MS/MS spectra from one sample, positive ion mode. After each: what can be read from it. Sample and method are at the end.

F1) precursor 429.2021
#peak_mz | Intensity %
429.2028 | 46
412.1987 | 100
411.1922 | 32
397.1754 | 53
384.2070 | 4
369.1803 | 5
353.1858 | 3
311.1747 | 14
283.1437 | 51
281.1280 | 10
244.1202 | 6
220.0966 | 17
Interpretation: Best ion formula, uncertain: C23H29N2O6+. (p = 0.77). Observed at 5.0 min.
Peaks:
220.0966 C12H14NO3+
281.1280 C17H17N2O2+ (C6H12O4 lost)
283.1437 C17H19N2O2+ (C6H10O4 lost)
311.1747 C19H23N2O2+ (C4H6O4 lost)
369.1803 C21H25N2O4+ (C2H4O2 lost)
397.1754 C22H25N2O5+ (CH4O lost)
411.1922 C23H27N2O5+ (H2O lost)
412.1987 C23H28N2O5+•
429.2028 C23H29N2O6+ (precursor)

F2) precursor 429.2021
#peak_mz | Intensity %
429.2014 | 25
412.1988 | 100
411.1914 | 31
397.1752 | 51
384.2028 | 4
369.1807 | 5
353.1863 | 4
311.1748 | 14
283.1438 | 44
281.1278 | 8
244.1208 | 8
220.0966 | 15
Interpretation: Best ion formula, uncertain: C23H29N2O6+. (p = 0.77). Observed at 5.1 min.
Peaks:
220.0966 C12H14NO3+
281.1278 C17H17N2O2+ (C6H12O4 lost)
283.1438 C17H19N2O2+ (C6H10O4 lost)
311.1748 C19H23N2O2+ (C4H6O4 lost)
369.1807 C21H25N2O4+ (C2H4O2 lost)
397.1752 C22H25N2O5+ (CH4O lost)
411.1914 C23H27N2O5+ (H2O lost)
412.1988 C23H28N2O5+•
429.2014 C23H29N2O6+ (precursor)

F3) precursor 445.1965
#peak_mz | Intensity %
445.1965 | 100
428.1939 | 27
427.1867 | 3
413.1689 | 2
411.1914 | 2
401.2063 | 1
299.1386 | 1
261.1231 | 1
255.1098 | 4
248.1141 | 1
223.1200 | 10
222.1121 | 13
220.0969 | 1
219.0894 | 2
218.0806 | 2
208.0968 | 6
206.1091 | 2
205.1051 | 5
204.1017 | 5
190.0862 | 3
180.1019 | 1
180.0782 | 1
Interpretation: Likely formula C23H28N2O7 ([M+H]+, ion C23H29N2O7+). (p = 0.98). Observed at 4.7 min.
Ranked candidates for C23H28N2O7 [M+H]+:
COC(=O)C1=COC(C)C2C[N+]3([O-])CCC4(C(=O)Nc5cc(OC)c(OC)cc54)C3CC12 0.20
COC(=O)C1=COC(C)C2CN3CCC4(C(=O)N(O)c5cc(OC)c(OC)cc54)C3CC12 0.04
other 0.76
Peaks:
180.1019 C10H14NO2+
190.0862 C11H12NO2+
204.1017 C12H14NO2+
208.0968 C11H14NO3+
218.0806 C12H12NO3+
222.1121 C12H16NO3+
223.1200 C12H17NO3+•
248.1141 C10H18NO6+ (C13H11NO lost)
255.1098 C12H17NO5+•
261.1231 C14H17N2O3+ (C9H12O4 lost)
299.1386 C17H19N2O3+ (C6H10O4 lost)
413.1689 C22H25N2O6+ (CH4O lost)
427.1867 C23H27N2O6+ (H2O lost)
428.1939 C23H28N2O6+•
445.1965 C23H29N2O7+ (precursor)

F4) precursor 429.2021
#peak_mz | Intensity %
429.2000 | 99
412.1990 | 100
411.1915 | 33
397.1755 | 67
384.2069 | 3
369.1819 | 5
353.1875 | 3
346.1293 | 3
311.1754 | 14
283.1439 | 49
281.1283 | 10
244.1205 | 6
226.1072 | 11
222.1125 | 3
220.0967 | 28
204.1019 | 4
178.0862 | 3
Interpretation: Best ion formula, uncertain: C23H29N2O6+. (p = 0.77). Observed at 4.8 min.
Peaks:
220.0967 C12H14NO3+
226.1072 C11H16NO4+
281.1283 C17H17N2O2+ (C6H12O4 lost)
283.1439 C17H19N2O2+ (C6H10O4 lost)
311.1754 C19H23N2O2+ (C4H6O4 lost)
369.1819 C21H25N2O4+ (C2H4O2 lost)
397.1755 C22H25N2O5+ (CH4O lost)
411.1915 C23H27N2O5+ (H2O lost)
412.1990 C23H28N2O5+•
429.2000 C23H29N2O6+ (precursor)

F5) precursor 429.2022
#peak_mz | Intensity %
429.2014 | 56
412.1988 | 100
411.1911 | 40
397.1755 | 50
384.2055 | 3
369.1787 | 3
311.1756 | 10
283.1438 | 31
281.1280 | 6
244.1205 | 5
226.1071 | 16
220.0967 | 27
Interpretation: Best ion formula, uncertain: C23H29N2O6+. (p = 0.77). Observed at 4.9 min.
Peaks:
220.0967 C12H14NO3+
226.1071 C11H16NO4+
281.1280 C17H17N2O2+ (C6H12O4 lost)
283.1438 C17H19N2O2+ (C6H10O4 lost)
311.1756 C19H23N2O2+ (C4H6O4 lost)
397.1755 C22H25N2O5+ (CH4O lost)
411.1911 C23H27N2O5+ (H2O lost)
412.1988 C23H28N2O5+•
429.2014 C23H29N2O6+ (precursor)

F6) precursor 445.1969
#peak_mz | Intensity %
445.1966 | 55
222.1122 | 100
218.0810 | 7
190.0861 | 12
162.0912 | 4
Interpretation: Likely formula C23H28N2O7 ([M+H]+, ion C23H29N2O7+). (p = 0.93). Observed at 4.8 min.
Ranked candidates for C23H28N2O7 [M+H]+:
COC(=O)C1=COC(C)C2CN3CCC4(C(=O)N(O)c5cc(OC)c(OC)cc54)C3CC12 0.10
COC(=O)C1=COC(C)C2CN3CCC(=O)c4cc(OC)c(OC)cc4NC(=O)C3CC12 0.09
COC(=O)C1=COC(C)C2CN3CCC4(OC3CC12)C(=O)Nc1cc(OC)c(OC)cc14 0.05
COC(=O)C1=COC(C)C2C[N+]3([O-])CCC4(C(=O)Nc5cc(OC)c(OC)cc54)C3CC12 0.04
other 0.72
Peaks:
190.0861 C11H12NO2+
218.0810 C12H12NO3+
222.1122 C12H16NO3+
445.1966 C23H29N2O7+ (precursor)

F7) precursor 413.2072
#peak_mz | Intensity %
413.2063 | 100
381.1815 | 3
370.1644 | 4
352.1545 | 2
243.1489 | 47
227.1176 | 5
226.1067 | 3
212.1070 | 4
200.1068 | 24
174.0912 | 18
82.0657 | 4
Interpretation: Likely formula C23H28N2O5 ([M+H]+, ion C23H29N2O5+). (p = 0.96). Observed at 4.9 min.
Ranked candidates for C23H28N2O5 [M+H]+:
COC=C(C(=O)OC)C1CC2c3c(c4c(OC)cccc4n3C)CCN2CC1C=O 0.15
other 0.85
Peaks:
82.0657 C5H8N+
174.0912 C11H12NO+
200.1068 C13H14NO+
212.1070 C14H14NO+
226.1067 C11H16NO4+ (C12H13NO lost)
227.1176 C14H15N2O+ (C9H14O4 lost)
243.1489 C15H19N2O+ (C8H10O4 lost)
352.1545 C21H22NO4+ (C2H7NO lost)
370.1644 C21H24NO5+ (C2H5N lost)
381.1815 C22H25N2O4+ (CH4O lost)
413.2063 C23H29N2O5+ (precursor)

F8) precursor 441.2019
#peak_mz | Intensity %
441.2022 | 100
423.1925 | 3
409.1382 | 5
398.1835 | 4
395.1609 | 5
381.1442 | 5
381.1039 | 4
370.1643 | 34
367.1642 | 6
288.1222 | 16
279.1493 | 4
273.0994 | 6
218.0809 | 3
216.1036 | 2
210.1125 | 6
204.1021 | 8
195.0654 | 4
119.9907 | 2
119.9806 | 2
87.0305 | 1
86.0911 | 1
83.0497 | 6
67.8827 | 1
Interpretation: Composition C24H29N2O6+; not identified further. (p = 0.96). Observed at 4.7 min.
Peaks:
83.0497 C5H7O+
195.0654 C10H11O4+
204.1021 C12H14NO2+
210.1125 C11H16NO3+
218.0809 C12H12NO3+
273.0994 C15H15NO4+•
279.1493 C18H19N2O+ (C6H10O5 lost)
288.1222 C16H18NO4+ (C8H11NO2 lost)
367.1642 C21H23N2O4+ (C3H6O2 lost)
370.1643 C21H24NO5+ (C3H5NO lost)
381.1442 C21H21N2O5+ (C3H8O lost)
395.1609 C22H23N2O5+ (C2H6O lost)
398.1835 C22H26N2O5+•
423.1925 C24H27N2O5+ (H2O lost)
441.2022 C24H29N2O6+ (precursor)

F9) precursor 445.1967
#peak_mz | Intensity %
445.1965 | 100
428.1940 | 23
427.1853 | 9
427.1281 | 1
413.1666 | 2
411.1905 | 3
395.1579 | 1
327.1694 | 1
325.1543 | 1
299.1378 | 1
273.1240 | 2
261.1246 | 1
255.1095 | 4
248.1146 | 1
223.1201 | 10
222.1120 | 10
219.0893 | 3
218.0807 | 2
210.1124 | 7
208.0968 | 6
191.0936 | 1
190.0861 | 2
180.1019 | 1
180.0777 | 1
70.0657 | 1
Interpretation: Likely formula C23H28N2O7 ([M+H]+, ion C23H29N2O7+). (p = 0.96). Observed at 4.7 min.
Ranked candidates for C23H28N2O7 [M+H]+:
COC(=O)C1=COC(C)C2C[N+]3([O-])CCC4(C(=O)Nc5cc(OC)c(OC)cc54)C3CC12 0.19
COC(=O)C1=COC(C)C2CN3CCC4(C(=O)N(O)c5cc(OC)c(OC)cc54)C3CC12 0.04
other 0.77
Peaks:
70.0657 C4H8N+
190.0861 C11H12NO2+
208.0968 C11H14NO3+
210.1124 C11H16NO3+
218.0807 C12H12NO3+
219.0893 C12H13NO3+•
222.1120 C12H16NO3+
223.1201 C12H17NO3+•
255.1095 C12H17NO5+•
273.1240 C15H17N2O3+ (C8H12O4 lost)
325.1543 C19H21N2O3+ (C4H8O4 lost)
327.1694 C19H23N2O3+ (C4H6O4 lost)
427.1853 C23H27N2O6+ (H2O lost)
428.1940 C23H28N2O6+•
445.1965 C23H29N2O7+ (precursor)

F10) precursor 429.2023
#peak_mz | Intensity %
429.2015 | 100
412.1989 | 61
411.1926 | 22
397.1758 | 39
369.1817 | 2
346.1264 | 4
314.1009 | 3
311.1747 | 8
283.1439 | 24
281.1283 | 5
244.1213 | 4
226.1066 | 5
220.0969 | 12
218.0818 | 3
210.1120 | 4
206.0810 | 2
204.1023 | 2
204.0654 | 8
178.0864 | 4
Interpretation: Best ion formula, uncertain: C23H29N2O6+. (p = 0.77). Observed at 4.9 min.
Peaks:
178.0864 C10H12NO2+
204.0654 C11H10NO3+
210.1120 C11H16NO3+
218.0818 C12H12NO3+
220.0969 C12H14NO3+
226.1066 C11H16NO4+
281.1283 C17H17N2O2+ (C6H12O4 lost)
283.1439 C17H19N2O2+ (C6H10O4 lost)
311.1747 C19H23N2O2+ (C4H6O4 lost)
397.1758 C22H25N2O5+ (CH4O lost)
411.1926 C23H27N2O5+ (H2O lost)
412.1989 C23H28N2O5+•
429.2015 C23H29N2O6+ (precursor)

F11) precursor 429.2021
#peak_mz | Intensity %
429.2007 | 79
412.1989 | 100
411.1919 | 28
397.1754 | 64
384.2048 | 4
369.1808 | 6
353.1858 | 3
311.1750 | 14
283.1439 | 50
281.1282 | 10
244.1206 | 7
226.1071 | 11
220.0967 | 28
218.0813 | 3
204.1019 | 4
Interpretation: Best ion formula, uncertain: C23H29N2O6+. (p = 0.77). Observed at 4.8 min.
Peaks:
220.0967 C12H14NO3+
226.1071 C11H16NO4+
281.1282 C17H17N2O2+ (C6H12O4 lost)
283.1439 C17H19N2O2+ (C6H10O4 lost)
311.1750 C19H23N2O2+ (C4H6O4 lost)
369.1808 C21H25N2O4+ (C2H4O2 lost)
397.1754 C22H25N2O5+ (CH4O lost)
411.1919 C23H27N2O5+ (H2O lost)
412.1989 C23H28N2O5+•
429.2007 C23H29N2O6+ (precursor)

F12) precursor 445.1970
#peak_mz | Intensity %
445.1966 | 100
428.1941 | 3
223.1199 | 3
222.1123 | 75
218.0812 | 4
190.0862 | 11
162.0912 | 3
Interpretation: Likely formula C23H28N2O7 ([M+H]+, ion C23H29N2O7+). (p = 0.93). Observed at 4.8 min.
Ranked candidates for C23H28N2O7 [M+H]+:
COC(=O)C1=COC(C)C2CN3CCC4(C(=O)N(O)c5cc(OC)c(OC)cc54)C3CC12 0.10
COC(=O)C1=COC(C)C2CN3CCC(=O)c4cc(OC)c(OC)cc4NC(=O)C3CC12 0.09
COC(=O)C1=COC(C)C2CN3CCC4(OC3CC12)C(=O)Nc1cc(OC)c(OC)cc14 0.05
COC(=O)C1=COC(C)C2C[N+]3([O-])CCC4(C(=O)Nc5cc(OC)c(OC)cc54)C3CC12 0.04
other 0.72
Peaks:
162.0912 C10H12NO+
190.0862 C11H12NO2+
218.0812 C12H12NO3+
222.1123 C12H16NO3+
445.1966 C23H29N2O7+ (precursor)

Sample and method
Organism: Ochrosia elliptica
MS platform: Orbitrap Fusion
Setting: botanical garden, adult live plants
Material: stem
Title: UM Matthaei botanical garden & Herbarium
